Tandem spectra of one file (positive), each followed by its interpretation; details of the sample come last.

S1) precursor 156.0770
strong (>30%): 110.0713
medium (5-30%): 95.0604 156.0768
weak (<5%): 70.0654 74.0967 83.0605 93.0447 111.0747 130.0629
C6H9N3O2, seen as [M+H]+. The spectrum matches histidine, OC(=O)C(N)Cc1cnc[nH]1 (MSI level 2). Compound class: Carboxylic acids and derivatives. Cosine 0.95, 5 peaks. Eluted at 14 s.
Fragment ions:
m/z 156.0768 C6H10N3O2+ (precursor)
m/z 110.0713 C5H8N3+ histidine immonium
m/z 95.0604 C5H7N2+
m/z 93.0447 C5H5N2+
m/z 83.0605 C4H7N2+ (*Cc1cnc[nH]1)

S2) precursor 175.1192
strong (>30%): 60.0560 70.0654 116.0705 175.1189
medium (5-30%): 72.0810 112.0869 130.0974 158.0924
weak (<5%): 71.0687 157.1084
Neutral formula C6H14N4O2 ([M+H]+); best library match Arginine, SMILES N=C(N)NCCCC(N)C(=O)O. Belongs to Organic acids and derivatives / Carboxylic acids and derivatives. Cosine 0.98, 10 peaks. Eluted at 14 s.
Fragment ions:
m/z 175.1189 C6H15N4O2+ (precursor)
m/z 158.0924 C6H12N3O2+
m/z 157.1084 C6H13N4O+
m/z 130.0974 C5H12N3O+
m/z 116.0705 C5H10NO2+ (*CCCC(N)C(=O)O)
m/z 112.0869 C5H10N3+
m/z 72.0810 C4H10N+
m/z 70.0654 C4H8N+

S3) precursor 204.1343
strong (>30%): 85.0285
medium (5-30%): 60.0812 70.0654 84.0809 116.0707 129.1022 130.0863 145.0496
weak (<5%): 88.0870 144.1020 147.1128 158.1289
Ion formula C8H18N3O3+; adduct and structure open. Eluted at 14 s.
Fragment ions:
m/z 144.1020 C7H14NO2+
m/z 130.0863 C6H12NO2+
m/z 129.1022 C6H13N2O+
m/z 116.0707 C5H10NO2+
m/z 88.0870 C3H10N3+
m/z 85.0285 C4H5O2+
m/z 84.0809 C5H10N+
m/z 70.0654 C4H8N+
m/z 60.0812 C3H10N+

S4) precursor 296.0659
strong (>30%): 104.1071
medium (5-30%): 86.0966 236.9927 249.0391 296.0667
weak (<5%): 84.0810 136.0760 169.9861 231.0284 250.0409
Best structure, with high confidence: Glycero-3-phosphocholine, C[N+](C)(C)CCOP(=O)([O-])OCC(O)CO (C8H20NO6P, [M+K]+). Likely class: Glycerophospholipids. Eluted at 15 s.
Candidates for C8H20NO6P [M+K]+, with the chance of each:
Glycero-3-phosphocholine, C[N+](C)(C)CCOP(=O)([O-])OCC(O)CO (0.94)
none of these (0.06)
Fragment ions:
m/z 296.0667 C8H20KNO6P+ (precursor)
m/z 236.9927 C5H11KO6P+ (*CCOP(=O)([O-])OCC(O)CO)
m/z 104.1071 C5H14NO+ choline
m/z 86.0966 C5H12N+
m/z 84.0810 C5H10N+

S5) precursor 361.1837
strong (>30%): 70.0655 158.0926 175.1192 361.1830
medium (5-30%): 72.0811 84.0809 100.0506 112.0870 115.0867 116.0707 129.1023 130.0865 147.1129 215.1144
Ion C13H25N6O6+, likely [M+H]+ of C13H24N6O6; structure open. Likely class: Polypeptides. Eluted at 15 s.
Fragment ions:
m/z 361.1830 C13H25N6O6+ (precursor)
m/z 215.1144 C8H15N4O3+
m/z 175.1192 C6H15N4O2+
m/z 158.0926 C6H12N3O2+
m/z 147.1129 C6H15N2O2+
m/z 130.0865 C6H12NO2+
m/z 129.1023 C6H13N2O+
m/z 116.0707 C5H10NO2+
m/z 115.0867 C5H11N2O+
m/z 112.0870 C5H10N3+
m/z 100.0506 C3H6N3O+
m/z 84.0809 C5H10N+
m/z 72.0811 C4H10N+
m/z 70.0655 C4H8N+

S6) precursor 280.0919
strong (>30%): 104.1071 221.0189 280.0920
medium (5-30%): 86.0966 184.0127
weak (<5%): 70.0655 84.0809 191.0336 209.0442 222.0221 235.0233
Best structure, with high confidence: Glycero-3-phosphocholine, C[N+](C)(C)CCOP(=O)([O-])OCC(O)CO (C8H20NO6P, [M+Na]+). Likely class: Glycerophospholipids. Eluted at 15 s.
Candidates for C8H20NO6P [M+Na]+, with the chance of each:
Glycero-3-phosphocholine, C[N+](C)(C)CCOP(=O)([O-])OCC(O)CO (0.97)
none of these (0.03)
Fragment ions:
m/z 280.0920 C8H20NNaO6P+ (precursor)
m/z 221.0189 C5H11NaO6P+ (*CCOP(=O)([O-])OCC(O)CO)
m/z 104.1071 C5H14NO+ choline
m/z 86.0966 C5H12N+
m/z 84.0809 C5H10N+

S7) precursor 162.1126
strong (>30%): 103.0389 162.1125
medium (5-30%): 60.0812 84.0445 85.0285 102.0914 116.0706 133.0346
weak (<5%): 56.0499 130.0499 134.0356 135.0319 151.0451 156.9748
Ion formula C7H16NO3+; adduct and structure open. Likely class: Organonitrogen compounds. Eluted at 15 s.
Fragment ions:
m/z 162.1125 C7H16NO3+ (precursor)
m/z 116.0706 C5H10NO2+
m/z 103.0389 C4H7O3+
m/z 102.0914 C5H12NO+
m/z 85.0285 C4H5O2+
m/z 84.0445 C4H6NO+
m/z 60.0812 C3H10N+
m/z 56.0499 C3H6N+

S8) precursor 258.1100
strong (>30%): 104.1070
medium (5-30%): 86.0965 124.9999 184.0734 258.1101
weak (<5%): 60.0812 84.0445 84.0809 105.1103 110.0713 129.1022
C8H21NO6P, seen as [M]+. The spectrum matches Glycero-3-phosphocholine, C[N+](C)(C)CCOP(=O)(O)OCC(O)CO (MSI level 2). Belongs to Lipids and lipid-like molecules > Glycerophospholipids. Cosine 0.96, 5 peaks. Eluted at 17 s.
Fragment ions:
m/z 258.1101 C8H21NO6P+ (precursor)
m/z 184.0734 C5H15NO4P+
m/z 124.9999 C2H6O4P+
m/z 104.1070 C5H14NO+
m/z 86.0965 C5H12N+
m/z 60.0812 C3H10N+

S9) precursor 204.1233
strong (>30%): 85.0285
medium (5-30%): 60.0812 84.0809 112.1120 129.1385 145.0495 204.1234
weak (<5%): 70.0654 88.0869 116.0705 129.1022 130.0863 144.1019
Level 3: C9H18NO4 | [M]+ | Acetylcarnitine or isomer | CC(=O)OC(CC(=O)O)C[N+](C)(C)C. Belongs to Fatty Acyls. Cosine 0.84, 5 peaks. Eluted at 17 s.
Fragment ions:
m/z 204.1234 C9H18NO4+ (precursor)
m/z 145.0495 C6H9O4+
m/z 144.1019 C7H14NO2+
m/z 85.0285 C4H5O2+
m/z 60.0812 C3H10N+

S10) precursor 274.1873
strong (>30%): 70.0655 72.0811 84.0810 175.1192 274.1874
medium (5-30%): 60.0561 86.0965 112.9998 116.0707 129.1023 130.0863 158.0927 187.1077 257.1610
Ion C11H24N5O3+, likely [M+H]+ of C11H23N5O3; structure open. Likely class: Carboxylic acids and derivatives. Eluted at 18 s.
Candidates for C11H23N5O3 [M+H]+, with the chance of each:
Arg-Val, CC(C)C(NC(=O)C(N)CCCNC(=N)N)C(=O)O (0.06)
Valylarginine, CC(C)C(N)C(=O)NC(CCCNC(=N)N)C(=O)O (0.04)
none of these (0.90)
Fragment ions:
m/z 274.1874 C11H24N5O3+ (precursor)
m/z 257.1610 C11H21N4O3+
m/z 187.1077 C8H15N2O3+
m/z 175.1192 C6H15N4O2+
m/z 158.0927 C6H12N3O2+
m/z 130.0863 C6H12NO2+
m/z 129.1023 C6H13N2O+
m/z 116.0707 C5H10NO2+
m/z 86.0965 C5H12N+
m/z 84.0810 C5H10N+
m/z 72.0811 C4H10N+
m/z 70.0655 C4H8N+

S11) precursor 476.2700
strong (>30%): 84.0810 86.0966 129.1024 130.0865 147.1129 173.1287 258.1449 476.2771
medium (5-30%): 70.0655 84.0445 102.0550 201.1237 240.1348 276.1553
Ion C20H38N5O8+, likely [M+H]+ of C20H37N5O8; structure open. Likely class: Polypeptides. Eluted at 18 s.
Candidates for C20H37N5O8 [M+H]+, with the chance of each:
CC(C)CC(NC(=O)C(N)CO)C(=O)NC(CCC(=O)O)C(=O)NC(CCCCN)C(=O)O (in silico) (0.06)
CCC(C)C(NC(=O)C(N)CO)C(=O)NC(CCC(=O)O)C(=O)NC(CCCCN)C(=O)O (in silico) (0.04)
CC(C)CC(N)C(=O)NC(CO)C(=O)NC(CCC(=O)O)C(=O)NC(CCCCN)C(=O)O (in silico) (0.03)
none of these (0.87)
Fragment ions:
m/z 476.2771 C20H38N5O8+ (precursor)
m/z 276.1553 C11H22N3O5+
m/z 258.1449 C11H20N3O4+
m/z 240.1348 C11H18N3O3+
m/z 201.1237 C9H17N2O3+
m/z 173.1287 C8H17N2O2+
m/z 147.1129 C6H15N2O2+
m/z 130.0865 C6H12NO2+
m/z 129.1024 C6H13N2O+
m/z 102.0550 C4H8NO2+
m/z 86.0966 C5H12N+
m/z 84.0810 C5H10N+
m/z 84.0445 C4H6NO+
m/z 70.0655 C4H8N+

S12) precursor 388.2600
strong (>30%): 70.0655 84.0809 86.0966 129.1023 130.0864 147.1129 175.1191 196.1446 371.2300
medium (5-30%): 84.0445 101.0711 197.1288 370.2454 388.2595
Formula only (level 4): C22H33N3O3, [M+H]+. Eluted at 18 s.
Fragment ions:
m/z 388.2595 C22H34N3O3+ (precursor)
m/z 197.1288 C10H17N2O2+
m/z 196.1446 C10H18N3O+
m/z 147.1129 C6H15N2O2+
m/z 130.0864 C6H12NO2+
m/z 129.1023 C6H13N2O+
m/z 101.0711 C4H9N2O+
m/z 86.0966 C5H12N+
m/z 84.0809 C5H10N+
m/z 84.0445 C4H6NO+
m/z 70.0655 C4H8N+

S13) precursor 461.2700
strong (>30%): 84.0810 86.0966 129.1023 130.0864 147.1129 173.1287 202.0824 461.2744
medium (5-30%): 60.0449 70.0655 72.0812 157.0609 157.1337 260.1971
Ion C19H37N6O7+, likely [M+H]+ of C19H36N6O7; structure open. Likely class: Polypeptides. Eluted at 19 s.
Fragment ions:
m/z 461.2744 C19H37N6O7+ (precursor)
m/z 260.1971 C12H26N3O3+
m/z 202.0824 C7H12N3O4+
m/z 173.1287 C8H17N2O2+
m/z 157.1337 C8H17N2O+
m/z 157.0609 C6H9N2O3+
m/z 147.1129 C6H15N2O2+
m/z 130.0864 C6H12NO2+
m/z 129.1023 C6H13N2O+
m/z 86.0966 C5H12N+
m/z 84.0810 C5H10N+
m/z 72.0812 C4H10N+
m/z 70.0655 C4H8N+
m/z 60.0449 C2H6NO+

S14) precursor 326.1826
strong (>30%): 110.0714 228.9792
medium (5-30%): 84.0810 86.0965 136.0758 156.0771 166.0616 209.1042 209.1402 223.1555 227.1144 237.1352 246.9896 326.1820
Ion C14H24N5O4+, likely [M+H]+ of C14H23N5O4; structure open. Likely class: Polypeptides. Eluted at 19 s.
Fragment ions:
m/z 326.1820 C14H24N5O4+ (precursor)
m/z 237.1352 C11H17N4O2+
m/z 227.1144 C9H15N4O3+
m/z 223.1555 C11H19N4O+
m/z 209.1402 C10H17N4O+
m/z 209.1042 C9H13N4O2+
m/z 166.0616 C7H8N3O2+
m/z 156.0771 C6H10N3O2+
m/z 136.0758 C8H10NO+
m/z 110.0714 C5H8N3+
m/z 86.0965 C5H12N+
m/z 84.0810 C5H10N+

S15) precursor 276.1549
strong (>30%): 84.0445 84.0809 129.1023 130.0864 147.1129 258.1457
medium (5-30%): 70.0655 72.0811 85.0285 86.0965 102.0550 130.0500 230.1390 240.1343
Ion formula C11H22N3O5+; adduct and structure open. Likely class: Carboxylic acids and derivatives. Eluted at 20 s.
Fragment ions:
m/z 258.1457 C11H20N3O4+
m/z 240.1343 C11H18N3O3+
m/z 147.1129 C6H15N2O2+
m/z 130.0864 C6H12NO2+
m/z 130.0500 C5H8NO3+
m/z 129.1023 C6H13N2O+
m/z 102.0550 C4H8NO2+
m/z 86.0965 C5H12N+
m/z 85.0285 C4H5O2+
m/z 84.0809 C5H10N+
m/z 84.0445 C4H6NO+
m/z 72.0811 C4H10N+
m/z 70.0655 C4H8N+

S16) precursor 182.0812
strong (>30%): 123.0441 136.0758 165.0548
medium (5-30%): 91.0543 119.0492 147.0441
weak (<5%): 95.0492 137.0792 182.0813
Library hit: Tyrosine; C9H11NO3; [M+H]+; NC(Cc1ccc(O)cc1)C(=O)O. Belongs to Carboxylic acids and derivatives. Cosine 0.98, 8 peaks. Eluted at 20 s.
Fragment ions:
m/z 182.0813 C9H12NO3+ (precursor)
m/z 165.0548 C9H9O3+
m/z 147.0441 C9H7O2+
m/z 136.0758 C8H10NO+
m/z 123.0441 C7H7O2+
m/z 119.0492 C8H7O+
m/z 95.0492 C6H7O+
m/z 91.0543 C7H7+

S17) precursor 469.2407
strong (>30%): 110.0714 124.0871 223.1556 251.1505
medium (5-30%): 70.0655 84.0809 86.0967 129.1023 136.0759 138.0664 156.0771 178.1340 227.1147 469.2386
Ion C20H33N6O7+, likely [M+H]+ of C20H32N6O7; structure open. Likely class: Polypeptides. Eluted at 22 s.
Candidates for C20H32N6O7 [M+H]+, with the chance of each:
CC(C)CC(N)C(=O)NC(Cc1cnc[nH]1)C(=O)NC(C)C(=O)NC(CCC(=O)O)C(=O)O (in silico) (0.08)
CCC(C)C(N)C(=O)NC(Cc1cnc[nH]1)C(=O)NC(C)C(=O)NC(CCC(=O)O)C(=O)O (in silico) (0.04)
CCC(C)C(NC(=O)C(N)Cc1cnc[nH]1)C(=O)NC(C)C(=O)NC(CCC(=O)O)C(=O)O (in silico) (0.03)
none of these (0.85)
Fragment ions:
m/z 469.2386 C20H33N6O7+ (precursor)
m/z 227.1147 C9H15N4O3+
m/z 223.1556 C11H19N4O+
m/z 178.1340 C10H16N3+
m/z 156.0771 C6H10N3O2+
m/z 138.0664 C6H8N3O+
m/z 136.0759 C8H10NO+
m/z 129.1023 C6H13N2O+
m/z 124.0871 C6H10N3+
m/z 110.0714 C5H8N3+
m/z 86.0967 C5H12N+
m/z 84.0809 C5H10N+
m/z 70.0655 C4H8N+

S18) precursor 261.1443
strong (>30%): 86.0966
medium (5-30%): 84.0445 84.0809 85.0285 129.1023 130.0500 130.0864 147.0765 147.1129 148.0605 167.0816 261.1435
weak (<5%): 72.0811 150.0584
[M+H]+ of Leu-Glu (C11H20N2O5); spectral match. CC(C)CC(N)C(=O)NC(CCC(=O)O)C(=O)O Isomers are not excluded. Compound class: Carboxylic acids and derivatives. Eluted at 22 s.
Fragment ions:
m/z 261.1435 C11H21N2O5+ (precursor)
m/z 148.0605 C5H10NO4+
m/z 147.1129 C6H15N2O2+
m/z 147.0765 C5H11N2O3+
m/z 130.0864 C6H12NO2+
m/z 130.0500 C5H8NO3+
m/z 129.1023 C6H13N2O+
m/z 86.0966 C5H12N+
m/z 85.0285 C4H5O2+
m/z 84.0809 C5H10N+
m/z 84.0445 C4H6NO+
m/z 72.0811 C4H10N+

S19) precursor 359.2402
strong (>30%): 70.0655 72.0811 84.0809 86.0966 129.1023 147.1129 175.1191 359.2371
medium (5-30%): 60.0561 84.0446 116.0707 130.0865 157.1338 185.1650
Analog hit: leucylisoleucylarginine | CCC(C)C(NC(=O)C(N)CC(C)C)C(=O)NC(CCCN=C(N)N)C(=O)O | [M+H]+ | delta -42.0470 | -C3H6. Likely C15H30N6O4, observed as [M+H]+. Treat the relationship as a lead only. Eluted at 23 s.
Fragment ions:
m/z 359.2371 C15H31N6O4+ (precursor)
m/z 175.1191 C6H15N4O2+
m/z 157.1338 C8H17N2O+
m/z 147.1129 C6H15N2O2+
m/z 130.0865 C6H12NO2+
m/z 129.1023 C6H13N2O+
m/z 116.0707 C5H10NO2+
m/z 86.0966 C5H12N+
m/z 84.0809 C5H10N+
m/z 84.0446 C4H6NO+
m/z 72.0811 C4H10N+
m/z 70.0655 C4H8N+

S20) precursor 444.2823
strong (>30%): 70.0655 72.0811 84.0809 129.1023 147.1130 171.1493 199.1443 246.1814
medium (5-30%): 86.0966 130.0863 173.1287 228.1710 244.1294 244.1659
Ion C20H38N5O6+, likely [M+H]+ of C20H37N5O6; structure open. Eluted at 24 s.
Fragment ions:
m/z 246.1814 C11H24N3O3+
m/z 244.1659 C11H22N3O3+
m/z 244.1294 C10H18N3O4+
m/z 228.1710 C11H22N3O2+
m/z 199.1443 C10H19N2O2+
m/z 173.1287 C8H17N2O2+
m/z 171.1493 C9H19N2O+
m/z 147.1130 C6H15N2O2+
m/z 130.0863 C6H12NO2+
m/z 129.1023 C6H13N2O+
m/z 86.0966 C5H12N+
m/z 84.0809 C5H10N+
m/z 72.0811 C4H10N+
m/z 70.0655 C4H8N+

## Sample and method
Source: Mus musculus
Instrument: Q Exactive
Run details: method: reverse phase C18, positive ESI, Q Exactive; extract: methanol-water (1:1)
Dataset: ABX 3D Mouse Plates 1-16
MassIVE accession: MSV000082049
